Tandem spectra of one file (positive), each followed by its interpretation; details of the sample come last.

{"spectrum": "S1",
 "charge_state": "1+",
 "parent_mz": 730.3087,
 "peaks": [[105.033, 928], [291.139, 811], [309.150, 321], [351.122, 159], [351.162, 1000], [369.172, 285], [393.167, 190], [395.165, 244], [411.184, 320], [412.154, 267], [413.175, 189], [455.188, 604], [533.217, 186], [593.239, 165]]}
Composition C37H48NO14+; not identified further. Elutes at 3.9 min.
Peak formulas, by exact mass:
  105.033: C7H5O+
  309.150: C23H19N+•
  351.122: C21H19O5+
  351.162: C25H21NO+•
  369.172: C25H23NO2+•
  393.167: C24H25O5+
  395.165: C30H21N+•
  411.184: C17H31O11+
  413.175: C27H25O4+
  533.217: C31H33O8+

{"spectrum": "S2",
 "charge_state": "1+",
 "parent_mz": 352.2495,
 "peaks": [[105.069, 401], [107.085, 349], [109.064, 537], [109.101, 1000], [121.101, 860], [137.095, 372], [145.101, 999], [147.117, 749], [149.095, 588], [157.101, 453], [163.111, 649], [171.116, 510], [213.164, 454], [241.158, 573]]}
C20H34NO4+; most likely C20H30O4 as [M+NH4]+. No structure assigned. Elutes at 3.9 min.
Peak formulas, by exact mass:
  105.069: C8H9+
  107.085: C8H11+
  109.064: C7H9O+
  109.101: C8H13+
  137.095: C9H13O+
  145.101: C11H13+
  147.117: C11H15+
  149.095: C10H13O+
  157.101: C12H13+
  163.111: C11H15O+
  171.116: C13H15+
  241.158: C17H21O+

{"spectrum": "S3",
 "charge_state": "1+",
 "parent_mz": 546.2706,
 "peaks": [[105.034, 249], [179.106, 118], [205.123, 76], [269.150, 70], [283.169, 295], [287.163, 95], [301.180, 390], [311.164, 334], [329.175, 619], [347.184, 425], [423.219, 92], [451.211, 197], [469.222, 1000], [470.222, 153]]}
C29H40NO9+; most likely C29H36O9 as [M+NH4]+. No structure assigned. Elutes at 3.9 min.
Peak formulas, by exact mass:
  105.034: C7H5O+
  179.106: C11H15O2+
  205.123: C13H17O2+
  283.169: C19H23O2+
  287.163: C18H23O3+
  301.180: C19H25O3+
  311.164: C20H23O3+
  329.175: C20H25O4+
  347.184: C20H27O5+
  451.211: C27H31O6+ loss of C2H9NO3
  469.222: C27H33O7+ loss of C2H7NO2

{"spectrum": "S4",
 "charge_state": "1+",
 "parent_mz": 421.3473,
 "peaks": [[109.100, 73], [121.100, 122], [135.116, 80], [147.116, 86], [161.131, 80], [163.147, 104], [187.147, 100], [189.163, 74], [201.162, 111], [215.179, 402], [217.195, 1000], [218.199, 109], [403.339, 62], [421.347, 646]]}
Composition C30H45O+; not identified further. Elutes at 3.9 min.
Peak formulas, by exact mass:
  109.100: C8H13+
  135.116: C10H15+
  147.116: C11H15+
  161.131: C12H17+
  163.147: C12H19+
  187.147: C14H19+
  189.163: C14H21+
  215.179: C16H23+
  217.195: C16H25+
  421.347: precursor

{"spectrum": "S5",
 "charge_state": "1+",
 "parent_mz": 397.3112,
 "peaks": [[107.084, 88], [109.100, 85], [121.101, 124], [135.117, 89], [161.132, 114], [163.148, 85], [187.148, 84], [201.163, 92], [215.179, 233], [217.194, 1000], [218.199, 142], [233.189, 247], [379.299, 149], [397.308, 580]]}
Ion formula probably C27H41O2+. Elutes at 3.9 min.
Peak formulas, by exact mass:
  109.100: C8H13+
  135.117: C10H15+
  161.132: C12H17+
  163.148: C12H19+
  187.148: C14H19+
  201.163: C15H21+
  215.179: C16H23+
  217.194: C16H25+
  233.189: C16H25O+
  379.299: C27H39O+ loss of H2O
  397.308: precursor

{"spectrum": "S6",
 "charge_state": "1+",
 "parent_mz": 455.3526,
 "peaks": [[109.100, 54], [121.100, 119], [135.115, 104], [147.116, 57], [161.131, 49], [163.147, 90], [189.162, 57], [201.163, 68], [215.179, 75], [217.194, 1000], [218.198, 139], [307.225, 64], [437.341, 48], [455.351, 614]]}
Composition C30H47O3+; not identified further. Elutes at 3.9 min.
Peak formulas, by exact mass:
  147.116: C11H15+
  163.147: C12H19+
  201.163: C15H21+
  215.179: C16H23+
  217.194: C16H25+
  307.225: C19H31O3+
  437.341: C30H45O2+ loss of H2O
  455.351: precursor

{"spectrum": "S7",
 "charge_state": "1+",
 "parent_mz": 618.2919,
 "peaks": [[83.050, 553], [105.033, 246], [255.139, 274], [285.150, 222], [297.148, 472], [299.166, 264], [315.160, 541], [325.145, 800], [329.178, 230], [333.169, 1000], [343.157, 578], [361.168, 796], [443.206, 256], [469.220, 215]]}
Composition C32H44NO11+; not identified further. Elutes at 4.0 min.
Peak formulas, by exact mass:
  105.033: C7H5O+
  285.150: C21H19N+•
  297.148: C19H21O3+
  299.166: C22H21N+•
  315.160: C22H21NO+•
  325.145: C23H19NO+•
  329.178: C23H23NO+•
  333.169: C19H25O5+
  361.168: C13H29O11+
  443.206: C25H31O7+
  469.220: C27H33O7+

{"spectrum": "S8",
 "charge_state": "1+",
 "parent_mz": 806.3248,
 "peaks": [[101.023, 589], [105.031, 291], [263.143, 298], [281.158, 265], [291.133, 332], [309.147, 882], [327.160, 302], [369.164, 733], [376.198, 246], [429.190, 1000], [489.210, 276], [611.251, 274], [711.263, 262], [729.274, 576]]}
Composition C39H52NO17+; not identified further. Elutes at 4.0 min.
Peak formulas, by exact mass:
  101.023: C4H5O3+
  263.143: C19H19O+
  281.158: C12H25O7+
  309.147: C20H21O3+
  327.160: C23H21NO+•
  369.164: C29H21+
  429.190: C24H29O7+
  489.210: C26H33O9+
  611.251: C26H43O16+
  711.263: C37H43O14+ loss of C2H9NO3
  729.274: C37H45O15+ loss of C2H7NO2

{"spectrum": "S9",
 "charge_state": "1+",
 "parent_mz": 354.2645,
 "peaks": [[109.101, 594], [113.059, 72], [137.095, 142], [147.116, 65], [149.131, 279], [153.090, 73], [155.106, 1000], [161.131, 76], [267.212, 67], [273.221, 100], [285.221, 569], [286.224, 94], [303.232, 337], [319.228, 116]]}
C20H36NO4+; most likely C20H32O4 as [M+NH4]+. No structure assigned. Elutes at 4.1 min.
Peak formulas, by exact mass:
  109.101: C8H13+
  113.059: C6H9O2+
  137.095: C9H13O+
  147.116: C11H15+
  149.131: C11H17+
  153.090: C9H13O2+
  155.106: C9H15O2+
  273.221: C19H29O+ loss of CH7NO3

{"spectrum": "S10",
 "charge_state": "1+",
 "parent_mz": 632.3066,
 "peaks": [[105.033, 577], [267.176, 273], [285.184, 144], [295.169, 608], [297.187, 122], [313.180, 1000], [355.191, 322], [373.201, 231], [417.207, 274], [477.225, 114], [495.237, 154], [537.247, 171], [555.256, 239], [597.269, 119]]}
C33H46NO11+; most likely C33H42O11 as [M+NH4]+. No structure assigned. Class: Prenol lipids. Elutes at 4.1 min.
Peak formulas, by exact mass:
  105.033: C7H5O+
  285.184: C19H25O2+
  295.169: C20H23O2+
  313.180: C20H25O3+
  355.191: C22H27O4+
  373.201: C22H29O5+
  495.237: C29H35O7+
  537.247: C31H37O8+ loss of C2H9NO3
  555.256: C31H39O9+ loss of C2H7NO2
  597.269: C33H41O10+ loss of H2O + NH3

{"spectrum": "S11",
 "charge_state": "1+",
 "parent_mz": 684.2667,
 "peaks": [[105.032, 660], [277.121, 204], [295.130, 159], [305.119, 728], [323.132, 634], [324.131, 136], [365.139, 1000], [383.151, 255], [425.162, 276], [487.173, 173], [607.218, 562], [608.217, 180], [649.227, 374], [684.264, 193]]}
Composition C35H42NO13+; not identified further. Class: Carboxylic acids and derivatives. Elutes at 4.1 min.
Peak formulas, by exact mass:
  105.032: C7H5O+
  277.121: C19H17O2+
  305.119: C23H15N+•
  323.132: C13H23O9+
  365.139: C22H21O5+
  383.151: C25H21NO3+•
  425.162: C27H23NO4+•
  487.173: C29H27O7+
  607.218: C33H35O11+ loss of C2H7NO2
  649.227: C35H37O12+ loss of H2O + NH3
  684.264: precursor

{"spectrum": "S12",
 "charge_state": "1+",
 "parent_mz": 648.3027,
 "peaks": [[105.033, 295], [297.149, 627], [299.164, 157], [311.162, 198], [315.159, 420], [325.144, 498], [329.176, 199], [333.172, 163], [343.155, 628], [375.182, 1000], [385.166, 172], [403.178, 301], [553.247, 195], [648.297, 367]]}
Composition C33H46NO12+; not identified further. Elutes at 4.1 min.
Peak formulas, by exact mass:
  105.033: C7H5O+
  297.149: C19H21O3+
  299.164: C19H23O3+
  311.162: C20H23O3+
  315.159: C19H23O4+
  325.144: C20H21O4+
  329.176: C23H23NO+•
  333.172: C22H23NO2+•
  343.155: C20H23O5+
  375.182: C24H25NO3+•
  648.297: precursor

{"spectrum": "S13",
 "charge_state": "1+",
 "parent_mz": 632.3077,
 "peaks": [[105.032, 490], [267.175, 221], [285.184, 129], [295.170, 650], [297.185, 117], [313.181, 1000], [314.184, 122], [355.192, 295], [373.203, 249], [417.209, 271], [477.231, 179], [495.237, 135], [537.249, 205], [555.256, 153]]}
Composition C33H46NO11+; not identified further. Class: Prenol lipids. Elutes at 4.2 min.
Peak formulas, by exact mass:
  105.032: C7H5O+
  267.175: C19H23O+
  285.184: C19H25O2+
  297.185: C20H25O2+
  313.181: C23H23N+•
  373.203: C25H27NO2+•
  417.209: C20H33O9+
  477.231: C22H37O11+
  495.237: C29H35O7+
  537.249: C31H37O8+ loss of C2H9NO3
  555.256: C31H39O9+ loss of C2H7NO2

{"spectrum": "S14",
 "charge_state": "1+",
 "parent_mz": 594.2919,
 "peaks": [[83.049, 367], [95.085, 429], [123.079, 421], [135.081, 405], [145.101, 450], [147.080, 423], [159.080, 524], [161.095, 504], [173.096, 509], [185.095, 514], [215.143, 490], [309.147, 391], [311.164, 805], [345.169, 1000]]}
Composition C30H44NO11+; not identified further. Elutes at 4.2 min.
Peak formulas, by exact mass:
  83.049: C5H7O+
  95.085: C7H11+
  123.079: C8H11O+
  135.081: C9H11O+
  145.101: C11H13+
  147.080: C10H11O+
  159.080: C11H11O+
  161.095: C11H13O+
  173.096: C12H13O+
  185.095: C13H13O+
  215.143: C15H19O+
  309.147: C20H21O3+
  311.164: C20H23O3+
  345.169: C20H25O5+

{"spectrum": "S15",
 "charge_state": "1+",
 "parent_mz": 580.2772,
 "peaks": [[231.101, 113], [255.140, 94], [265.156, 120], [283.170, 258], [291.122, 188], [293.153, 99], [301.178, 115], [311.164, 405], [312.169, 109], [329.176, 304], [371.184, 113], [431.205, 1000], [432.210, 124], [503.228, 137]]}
C29H42NO11+; most likely C29H38O11 as [M+NH4]+. No structure assigned. Class: Prenol lipids. Elutes at 4.2 min.
Peak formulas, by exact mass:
  231.101: C14H15O3+
  283.170: C19H23O2+
  291.122: C16H19O5+
  293.153: C20H21O2+
  301.178: C19H25O3+
  311.164: C20H23O3+
  371.184: C22H27O5+
  431.205: C24H31O7+
  503.228: C27H35O9+ loss of C2H7NO2

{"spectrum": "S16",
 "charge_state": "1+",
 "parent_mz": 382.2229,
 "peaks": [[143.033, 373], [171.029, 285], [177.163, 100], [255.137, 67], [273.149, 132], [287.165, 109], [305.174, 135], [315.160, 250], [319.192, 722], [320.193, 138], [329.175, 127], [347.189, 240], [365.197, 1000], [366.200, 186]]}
C20H32NO6+; most likely C20H28O6 as [M+NH4]+. No structure assigned. Elutes at 4.2 min.
Peak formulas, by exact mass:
  143.033: C6H7O4+
  171.029: C7H7O5+
  177.163: C13H21+
  255.137: C17H19O2+
  305.174: C18H25O4+ loss of C2H7NO2
  329.175: C20H25O4+ loss of 2 H2O + NH3
  365.197: C20H29O6+ loss of NH3

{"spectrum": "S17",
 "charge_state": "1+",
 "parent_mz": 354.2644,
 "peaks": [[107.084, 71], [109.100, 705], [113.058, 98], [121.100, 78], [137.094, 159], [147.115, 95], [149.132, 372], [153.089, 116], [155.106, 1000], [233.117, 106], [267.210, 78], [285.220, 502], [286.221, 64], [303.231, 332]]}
C20H36NO4+; most likely C20H32O4 as [M+NH4]+. No structure assigned. Elutes at 4.3 min.
Peak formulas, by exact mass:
  107.084: C8H11+
  109.100: C8H13+
  149.132: C11H17+
  155.106: C9H15O2+

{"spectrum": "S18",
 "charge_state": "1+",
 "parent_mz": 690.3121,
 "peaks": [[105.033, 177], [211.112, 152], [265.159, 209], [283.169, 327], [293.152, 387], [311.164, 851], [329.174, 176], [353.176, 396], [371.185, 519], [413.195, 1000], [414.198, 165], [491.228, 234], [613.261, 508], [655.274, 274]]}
Composition C35H48NO13+; not identified further. Elutes at 4.3 min.
Peak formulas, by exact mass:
  105.033: C7H5O+
  211.112: C15H15O+
  265.159: C19H21O+
  283.169: C19H23O2+
  293.152: C20H21O2+
  311.164: C20H23O3+
  329.174: C20H25O4+
  353.176: C25H23NO+•
  371.185: C22H27O5+
  413.195: C24H29O6+
  613.261: C33H41O11+ loss of C2H7NO2
  655.274: C35H43O12+ loss of H2O + NH3

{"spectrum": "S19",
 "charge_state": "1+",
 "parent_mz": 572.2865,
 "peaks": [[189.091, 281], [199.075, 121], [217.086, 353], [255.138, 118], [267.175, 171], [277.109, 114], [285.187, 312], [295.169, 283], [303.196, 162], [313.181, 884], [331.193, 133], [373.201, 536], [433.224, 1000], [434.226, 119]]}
Composition C31H42NO9+; not identified further. Class: Prenol lipids. Elutes at 4.4 min.
Peak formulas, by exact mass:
  189.091: C12H13O2+
  199.075: C13H11O2+
  217.086: C13H13O3+
  255.138: C17H19O2+
  267.175: C19H23O+
  277.109: C18H15NO2+•
  295.169: C20H23O2+
  303.196: C19H27O3+
  313.181: C23H23N+•
  331.193: C23H25NO+•
  373.201: C22H29O5+
  433.224: C27H31NO4+•

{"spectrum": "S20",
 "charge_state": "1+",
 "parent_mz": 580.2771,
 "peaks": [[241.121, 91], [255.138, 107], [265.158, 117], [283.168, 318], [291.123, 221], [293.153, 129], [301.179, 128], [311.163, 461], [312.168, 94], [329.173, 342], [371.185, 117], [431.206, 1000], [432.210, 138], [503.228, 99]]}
C29H42NO11+; most likely C29H38O11 as [M+NH4]+. No structure assigned. Class: Prenol lipids. Elutes at 4.4 min.
Peak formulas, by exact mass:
  241.121: C16H17O2+
  255.138: C17H19O2+
  265.158: C19H21O+
  283.168: C19H23O2+
  291.123: C16H19O5+
  293.153: C20H21O2+
  301.179: C19H25O3+
  311.163: C20H23O3+
  329.173: C20H25O4+
  371.185: C22H27O5+
  431.206: C24H31O7+
  503.228: C27H35O9+ loss of C2H7NO2

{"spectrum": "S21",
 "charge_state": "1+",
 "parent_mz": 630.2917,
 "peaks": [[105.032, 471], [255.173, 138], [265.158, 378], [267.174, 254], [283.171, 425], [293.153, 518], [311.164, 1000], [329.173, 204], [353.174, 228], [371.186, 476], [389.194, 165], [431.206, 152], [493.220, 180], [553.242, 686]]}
C33H44NO11+; most likely C33H40O11 as [M+NH4]+. No structure assigned. Elutes at 4.4 min.
Peak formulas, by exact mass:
  105.032: C7H5O+
  255.173: C18H23O+
  265.158: C19H21O+
  267.174: C19H23O+
  293.153: C20H21O2+
  311.164: C20H23O3+
  329.173: C20H25O4+
  353.174: C22H25O4+
  371.186: C22H27O5+
  389.194: C22H29O6+
  431.206: C24H31O7+
  493.220: C29H33O7+
  553.242: C31H37O9+ loss of C2H7NO2

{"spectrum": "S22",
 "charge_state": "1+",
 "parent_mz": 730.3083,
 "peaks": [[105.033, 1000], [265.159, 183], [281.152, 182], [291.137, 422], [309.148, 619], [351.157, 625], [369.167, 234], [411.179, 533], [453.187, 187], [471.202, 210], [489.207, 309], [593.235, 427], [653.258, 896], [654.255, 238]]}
Composition C37H48NO14+; not identified further. Elutes at 4.5 min.
Peak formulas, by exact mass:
  105.033: C7H5O+
  265.159: C19H21O+
  281.152: C19H21O2+
  291.137: C20H19O2+
  309.148: C20H21O3+
  351.157: C22H23O4+
  369.167: C22H25O5+
  411.179: C24H27O6+
  471.202: C26H31O8+
  593.235: C33H37O10+
  653.258: C35H41O12+ loss of C2H7NO2
  654.255: C34H40NO12+ loss of C3H8O2

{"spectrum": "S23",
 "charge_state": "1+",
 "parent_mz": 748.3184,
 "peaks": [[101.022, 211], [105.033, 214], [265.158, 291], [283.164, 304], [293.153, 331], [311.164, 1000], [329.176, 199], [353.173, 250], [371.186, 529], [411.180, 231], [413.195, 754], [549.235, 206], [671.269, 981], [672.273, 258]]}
Composition C37H50NO15+; not identified further. Elutes at 4.5 min.
Peak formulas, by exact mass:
  101.022: C4H5O3+
  105.033: C7H5O+
  265.158: C19H21O+
  293.153: C20H21O2+
  311.164: C20H23O3+
  329.176: C23H23NO+•
  353.173: C22H25O4+
  371.186: C22H27O5+
  411.180: C24H27O6+
  413.195: C24H29O6+
  549.235: C31H35NO8+•
  671.269: C35H43O13+ loss of C2H7NO2

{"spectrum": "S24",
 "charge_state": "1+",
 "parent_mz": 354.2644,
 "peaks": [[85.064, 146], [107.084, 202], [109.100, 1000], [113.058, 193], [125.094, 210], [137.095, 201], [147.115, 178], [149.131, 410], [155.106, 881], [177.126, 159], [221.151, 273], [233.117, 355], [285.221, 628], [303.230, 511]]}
C20H36NO4+; most likely C20H32O4 as [M+NH4]+. No structure assigned. Elutes at 4.6 min.
Peak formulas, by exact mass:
  85.064: C5H9O+
  107.084: C8H11+
  109.100: C8H13+
  137.095: C9H13O+
  149.131: C11H17+
  155.106: C9H15O2+
  177.126: C12H17O+

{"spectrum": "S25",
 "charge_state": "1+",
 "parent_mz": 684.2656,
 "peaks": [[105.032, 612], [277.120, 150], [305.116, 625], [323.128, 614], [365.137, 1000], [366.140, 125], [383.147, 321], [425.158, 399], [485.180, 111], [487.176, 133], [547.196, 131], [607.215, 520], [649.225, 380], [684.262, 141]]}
C35H42NO13+; most likely C35H38O13 as [M+NH4]+. No structure assigned. Class: Carboxylic acids and derivatives. Elutes at 4.6 min.
Peak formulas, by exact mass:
  105.032: C7H5O+
  277.120: C19H17O2+
  305.116: C20H17O3+
  323.128: C20H19O4+
  365.137: C22H21O5+
  383.147: C22H23O6+
  425.158: C24H25O7+
  485.180: C26H29O9+
  547.196: C31H31O9+
  607.215: C33H35O11+ loss of C2H7NO2
  649.225: C35H37O12+ loss of H2O + NH3
  684.262: precursor

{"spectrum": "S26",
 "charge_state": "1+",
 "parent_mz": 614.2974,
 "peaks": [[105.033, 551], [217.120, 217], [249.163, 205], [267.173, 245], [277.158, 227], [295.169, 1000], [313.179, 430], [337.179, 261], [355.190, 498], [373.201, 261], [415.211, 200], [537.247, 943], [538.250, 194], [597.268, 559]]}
C33H44NO10+; most likely C33H40O10 as [M+NH4]+. No structure assigned. Elutes at 4.6 min.
Peak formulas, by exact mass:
  105.033: C7H5O+
  249.163: C19H21+
  267.173: C19H23O+
  277.158: C20H21O+
  295.169: C20H23O2+
  313.179: C20H25O3+
  337.179: C22H25O3+
  355.190: C22H27O4+
  373.201: C22H29O5+
  415.211: C24H31O6+
  537.247: C31H37O8+ loss of C2H7NO2
  597.268: C33H41O10+ loss of NH3

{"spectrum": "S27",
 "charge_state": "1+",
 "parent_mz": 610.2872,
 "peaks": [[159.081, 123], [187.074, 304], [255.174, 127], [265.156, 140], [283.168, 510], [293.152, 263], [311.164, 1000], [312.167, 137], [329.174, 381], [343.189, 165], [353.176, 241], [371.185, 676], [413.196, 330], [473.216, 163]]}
C30H44NO12+; most likely C30H40O12 as [M+NH4]+. No structure assigned. Class: Prenol lipids. Elutes at 4.6 min.
Structure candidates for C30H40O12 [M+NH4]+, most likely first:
  C=C1C(OC(C)=O)C(OC(C)=O)C(=O)C(C)(C)C=CC(C)C(=O)C2(OC(C)=O)CC(C)C(OC(C)=O)C2C1OC(C)=O (6%)
  Esulatin B, C=C1C(OC(C)=O)CC(=O)C(C)(C)C=CC(C)C(=O)C2(OC(C)=O)CC(C)(OC(C)=O)C(OC(C)=O)C2C1OC(C)=O (6%)
  other (88%)
Peak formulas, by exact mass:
  159.081: C11H11O+
  255.174: C18H23O+
  283.168: C19H23O2+
  293.152: C20H21O2+
  311.164: C20H23O3+
  329.174: C20H25O4+
  343.189: C21H27O4+
  371.185: C22H27O5+
  413.196: C24H29O6+
  473.216: C26H33O8+

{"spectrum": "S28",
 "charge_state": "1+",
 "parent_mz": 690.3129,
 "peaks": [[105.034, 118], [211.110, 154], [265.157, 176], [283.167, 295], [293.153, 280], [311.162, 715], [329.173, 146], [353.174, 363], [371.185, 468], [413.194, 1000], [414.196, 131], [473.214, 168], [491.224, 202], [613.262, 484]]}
C35H48NO13+; most likely C35H44O13 as [M+NH4]+. No structure assigned. Elutes at 4.7 min.
Peak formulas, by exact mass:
  105.034: C7H5O+
  293.153: C20H21O2+
  311.162: C20H23O3+
  329.173: C20H25O4+
  353.174: C22H25O4+
  371.185: C22H27O5+
  413.194: C24H29O6+
  473.214: C26H33O8+
  491.224: C26H35O9+
  613.262: C33H41O11+ loss of C2H7NO2

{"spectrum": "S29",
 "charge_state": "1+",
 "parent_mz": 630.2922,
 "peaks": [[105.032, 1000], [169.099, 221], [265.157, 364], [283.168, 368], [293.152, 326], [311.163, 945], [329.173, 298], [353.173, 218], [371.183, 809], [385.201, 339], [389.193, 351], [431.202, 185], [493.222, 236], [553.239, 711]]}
C33H44NO11+; most likely C33H40O11 as [M+NH4]+. No structure assigned. Elutes at 4.7 min.
Peak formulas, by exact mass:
  105.032: C7H5O+
  265.157: C19H21O+
  283.168: C19H23O2+
  293.152: C20H21O2+
  311.163: C20H23O3+
  329.173: C20H25O4+
  353.173: C22H25O4+
  371.183: C22H27O5+
  385.201: C23H29O5+
  493.222: C29H33O7+
  553.239: C31H37O9+ loss of C2H7NO2

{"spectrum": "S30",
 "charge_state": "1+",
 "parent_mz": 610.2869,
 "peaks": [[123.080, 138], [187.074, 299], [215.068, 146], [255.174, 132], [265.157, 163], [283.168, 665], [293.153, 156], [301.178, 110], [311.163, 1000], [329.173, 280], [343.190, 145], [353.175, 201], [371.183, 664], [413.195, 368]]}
C30H44NO12+; most likely C30H40O12 as [M+NH4]+. No structure assigned. Class: Prenol lipids. Elutes at 4.7 min.
Structure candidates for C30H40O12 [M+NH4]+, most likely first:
  C=C1C(OC(C)=O)C(OC(C)=O)C(=O)C(C)(C)C=CC(C)C(=O)C2(OC(C)=O)CC(C)C(OC(C)=O)C2C1OC(C)=O (6%)
  Esulatin B, C=C1C(OC(C)=O)CC(=O)C(C)(C)C=CC(C)C(=O)C2(OC(C)=O)CC(C)(OC(C)=O)C(OC(C)=O)C2C1OC(C)=O (6%)
  other (88%)
Peak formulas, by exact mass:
  123.080: C8H11O+
  187.074: C12H11O2+
  255.174: C18H23O+
  283.168: C19H23O2+
  293.153: C20H21O2+
  301.178: C19H25O3+
  311.163: C20H23O3+
  329.173: C20H25O4+
  343.190: C21H27O4+
  353.175: C22H25O4+
  371.183: C22H27O5+
  413.195: C24H29O6+

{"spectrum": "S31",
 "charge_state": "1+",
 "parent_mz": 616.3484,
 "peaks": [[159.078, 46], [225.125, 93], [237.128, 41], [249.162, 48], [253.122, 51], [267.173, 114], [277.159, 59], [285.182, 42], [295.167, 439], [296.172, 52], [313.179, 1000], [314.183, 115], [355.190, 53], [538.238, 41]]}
C34H50NO9+; most likely C34H46O9 as [M+NH4]+. No structure assigned. Class: Prenol lipids. Elutes at 4.7 min.
Peak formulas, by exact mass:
  237.128: C17H17O+
  249.162: C19H21+
  253.122: C17H17O2+
  267.173: C19H23O+
  277.159: C20H21O+
  295.167: C20H23O2+
  313.179: C20H25O3+
  355.190: C22H27O4+

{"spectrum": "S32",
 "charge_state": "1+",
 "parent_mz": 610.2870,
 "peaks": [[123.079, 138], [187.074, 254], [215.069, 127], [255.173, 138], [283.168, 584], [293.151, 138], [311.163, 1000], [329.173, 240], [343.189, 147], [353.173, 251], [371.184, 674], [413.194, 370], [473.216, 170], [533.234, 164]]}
C30H44NO12+; most likely C30H40O12 as [M+NH4]+. No structure assigned. Class: Prenol lipids. Elutes at 4.7 min.
Structure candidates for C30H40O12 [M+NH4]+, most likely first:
  C=C1C(OC(C)=O)C(OC(C)=O)C(=O)C(C)(C)C=CC(C)C(=O)C2(OC(C)=O)CC(C)C(OC(C)=O)C2C1OC(C)=O (6%)
  Esulatin B, C=C1C(OC(C)=O)CC(=O)C(C)(C)C=CC(C)C(=O)C2(OC(C)=O)CC(C)(OC(C)=O)C(OC(C)=O)C2C1OC(C)=O (6%)
  other (88%)
Peak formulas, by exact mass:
  187.074: C12H11O2+
  255.173: C18H23O+
  283.168: C19H23O2+
  311.163: C20H23O3+
  329.173: C20H25O4+
  343.189: C21H27O4+
  353.173: C22H25O4+
  371.184: C22H27O5+
  413.194: C24H29O6+
  473.216: C26H33O8+
  533.234: C28H37O10+ loss of C2H7NO2

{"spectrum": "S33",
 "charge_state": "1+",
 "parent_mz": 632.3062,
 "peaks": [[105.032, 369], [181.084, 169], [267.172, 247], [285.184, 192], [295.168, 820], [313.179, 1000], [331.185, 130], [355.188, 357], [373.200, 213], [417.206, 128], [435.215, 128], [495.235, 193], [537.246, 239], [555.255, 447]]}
C33H46NO11+; most likely C33H42O11 as [M+NH4]+. No structure assigned. Class: Prenol lipids. Elutes at 4.7 min.
Peak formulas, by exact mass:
  285.184: C19H25O2+
  295.168: C20H23O2+
  313.179: C20H25O3+
  373.200: C22H29O5+
  435.215: C27H31O5+
  495.235: C29H35O7+
  537.246: C31H37O8+ loss of C2H9NO3
  555.255: C31H39O9+ loss of C2H7NO2

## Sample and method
Organism or sample type: Euphorbia segetalis
Mass spectrometer: Maxis II q-TOF
Preparation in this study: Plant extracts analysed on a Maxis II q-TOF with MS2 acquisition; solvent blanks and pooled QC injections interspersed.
Study: Various plant parts
MassIVE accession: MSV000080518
